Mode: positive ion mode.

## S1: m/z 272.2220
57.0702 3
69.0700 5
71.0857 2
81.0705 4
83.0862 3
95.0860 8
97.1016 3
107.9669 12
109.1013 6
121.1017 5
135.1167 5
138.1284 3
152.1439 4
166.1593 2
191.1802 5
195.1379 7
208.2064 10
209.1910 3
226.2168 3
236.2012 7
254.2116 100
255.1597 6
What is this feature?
Ion C15H30NO3+, likely [M+H]+ of C15H29NO3; structure open. Confidence 0.96. Eluted at 15.1 min. CE 30.
Peaks:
  254.2116: C15H28NO2+
  236.2012: C15H26NO+
  208.2064: C14H26N+
  195.1379: C12H19O2+
  191.1802: C14H23+
  152.1439: C10H18N+
  135.1167: C10H15+
  121.1017: C9H13+
  109.1013: C8H13+
  95.0860: C7H11+
  81.0705: C6H9+
  69.0700: C5H9+
Chance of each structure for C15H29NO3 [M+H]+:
  0.16 15-amino-15-oxopentadecanoic acid, NC(=O)CCCCCCCCCCCCCC(=O)O (in silico)
  0.84 something else

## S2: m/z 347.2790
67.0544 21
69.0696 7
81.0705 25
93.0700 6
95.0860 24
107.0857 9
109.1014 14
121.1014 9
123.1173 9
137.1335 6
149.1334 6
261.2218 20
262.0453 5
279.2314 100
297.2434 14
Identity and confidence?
Ion C19H39O5+, likely [M+H]+ of C19H38O5; structure open. Confidence 0.98. Eluted at 15.1 min. CE 30.
Peaks:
  297.2434: C18H33O3+
  279.2314: C18H31O2+
  261.2218: C18H29O+
  149.1334: C11H17+
  137.1335: C10H17+
  123.1173: C9H15+
  121.1014: C9H13+
  109.1014: C8H13+
  107.0857: C8H11+
  95.0860: C7H11+
  93.0700: C7H9+
  81.0705: C6H9+
  69.0696: C5H9+
  67.0544: C5H7+
Chance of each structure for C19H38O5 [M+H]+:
  0.05 9,18-dihydroxy-10-methoxyoctadecanoic acid, COC(CCCCCCCCO)C(O)CCCCCCCC(=O)O
  0.05 10,18-dihydroxy-9-methoxyoctadecanoic acid, COC(CCCCCCCC(=O)O)C(O)CCCCCCCCO
  0.03 methyl 9,10,18-trihydroxyoctadecanoate, COC(=O)CCCCCCCC(O)C(O)CCCCCCCCO
  0.87 something else

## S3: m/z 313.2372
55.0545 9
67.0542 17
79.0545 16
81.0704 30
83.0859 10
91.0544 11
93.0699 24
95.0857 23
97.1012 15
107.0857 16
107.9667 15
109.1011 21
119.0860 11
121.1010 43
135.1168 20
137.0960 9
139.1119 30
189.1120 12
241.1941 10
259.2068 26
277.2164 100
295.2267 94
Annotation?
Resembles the [M+H-H2O]+ spectrum of FA 18:2;O3 (m/z 311.2217); the precursor differs by +H2. Ion formula C18H33O4+. The link is tentative. Eluted at 15.1 min. CE 30.
Peaks:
  295.2267: C18H31O3+
  277.2164: C18H29O2+
  259.2068: C18H27O+
  139.1119: C9H15O+
  137.0960: C9H13O+
  135.1168: C10H15+
  121.1010: C9H13+
  119.0860: C9H11+
  109.1011: C8H13+
  107.0857: C8H11+
  97.1012: C7H13+
  95.0857: C7H11+
  93.0699: C7H9+
  91.0544: C7H7+
  83.0859: C6H11+
  81.0704: C6H9+
  79.0545: C6H7+
  67.0542: C5H7+
  55.0545: C4H7+

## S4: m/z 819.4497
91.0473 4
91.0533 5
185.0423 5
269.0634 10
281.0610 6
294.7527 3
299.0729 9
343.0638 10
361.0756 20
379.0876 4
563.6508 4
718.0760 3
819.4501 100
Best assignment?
Ion C42H68NaO14+, likely [M+Na]+ of C42H68O14; structure open. Confidence 0.94. Eluted at 15.1 min. CE 30.
Peaks:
  819.4501: C42H68NaO14+ precursor
  379.0876: C14H19O12+
  361.0756: C12H18NaO11+
  343.0638: C12H16NaO10+
  269.0634: C10H14NaO7+
  185.0423: C6H10NaO5+
  91.0533: C7H7+
Chance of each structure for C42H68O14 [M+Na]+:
  0.47 Soyasaponin III, CC1(C)CC(O)C2(C)CCC3(C)C(=CCC4C5(C)CCC(OC6OC(C(=O)O)C(O)C(O)C6OC6OC(CO)C(O)C(O)C6O)C(C)(CO)C5CCC43C)C2C1
  0.05 CC1(C)CCC2(CO)C(O)CC3(C)C(=CCC4C5(C)CCC(OC6OC(C(=O)O)C(O)C(O)C6OC6OC(CO)C(O)C(O)C6O)C(C)(C)C5CCC43C)C2C1
  0.04 CC1(C)CCC2(C(=O)O)CCC3(C)C(CCC4C5(C)CCCC(C)(OC6OC(C(=O)O)C(O)C(O)C6OC6OC(CO)C(O)C(O)C6O)C5CCC43C)C2(C)C1
  0.44 something else

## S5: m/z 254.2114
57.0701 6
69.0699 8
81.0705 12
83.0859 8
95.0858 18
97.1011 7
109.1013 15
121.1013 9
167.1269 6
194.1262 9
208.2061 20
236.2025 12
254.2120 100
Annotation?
Ion formula C15H28NO2+; adduct and structure open. Confidence 1.00. Eluted at 15.1 min. CE 30.
Peaks:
  254.2120: C15H28NO2+ precursor
  208.2061: C14H26N+
  121.1013: C9H13+
  109.1013: C8H13+
  97.1011: C7H13+
  95.0858: C7H11+
  83.0859: C6H11+
  81.0705: C6H9+
  69.0699: C5H9+
  57.0701: C4H9+

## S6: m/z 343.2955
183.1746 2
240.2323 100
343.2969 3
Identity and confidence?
Ion formula C19H39N2O3+; adduct and structure open. Confidence 1.00. Eluted at 15.1 min. CE 30.
Peaks:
  343.2969: C19H39N2O3+ precursor
  240.2323: C15H30NO+

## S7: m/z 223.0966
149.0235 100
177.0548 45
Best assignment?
C12H14O4, seen as [M+H]+; assigned to Diethyl phthalate, CCOC(=O)c1ccccc1C(=O)OCC. Confidence 0.93. Eluted at 15.1 min. CE 30.
Peaks:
  177.0548: C10H9O3+
  149.0235: C8H5O3+
Chance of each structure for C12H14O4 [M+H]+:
  0.93 Diethyl phthalate, CCOC(=O)c1ccccc1C(=O)OCC
  0.07 something else

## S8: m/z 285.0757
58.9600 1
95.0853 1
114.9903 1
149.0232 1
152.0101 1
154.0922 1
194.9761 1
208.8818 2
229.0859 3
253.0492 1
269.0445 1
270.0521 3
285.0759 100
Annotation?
Ion formula C16H13O5+; adduct and structure open. Likely class: Isoflavonoids. Confidence 1.00. Eluted at 15.2 min. CE 30.
Peaks:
  285.0759: C16H13O5+ precursor
  270.0521: C15H10O5+•
  269.0445: C15H9O5+
  253.0492: C15H9O4+
  229.0859: C14H13O3+
  152.0101: C7H4O4+•
  149.0232: C8H5O3+
Chance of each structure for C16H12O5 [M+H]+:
  0.29 biochanin A, COc1ccc(-c2coc3cc(O)cc(O)c3c2=O)cc1
  0.07 Glycitein, COc1cc2c(=O)c(-c3ccc(O)cc3)coc2cc1O
  0.06 5,7-dihydroxy-3-(2-methoxyphenyl)-4H-chromen-4-one, COc1ccccc1-c1coc2cc(O)cc(O)c2c1=O
  0.58 something else

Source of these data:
Acquired on: Thermo Q Exactive Orbitrap
Run type: pooled QC
This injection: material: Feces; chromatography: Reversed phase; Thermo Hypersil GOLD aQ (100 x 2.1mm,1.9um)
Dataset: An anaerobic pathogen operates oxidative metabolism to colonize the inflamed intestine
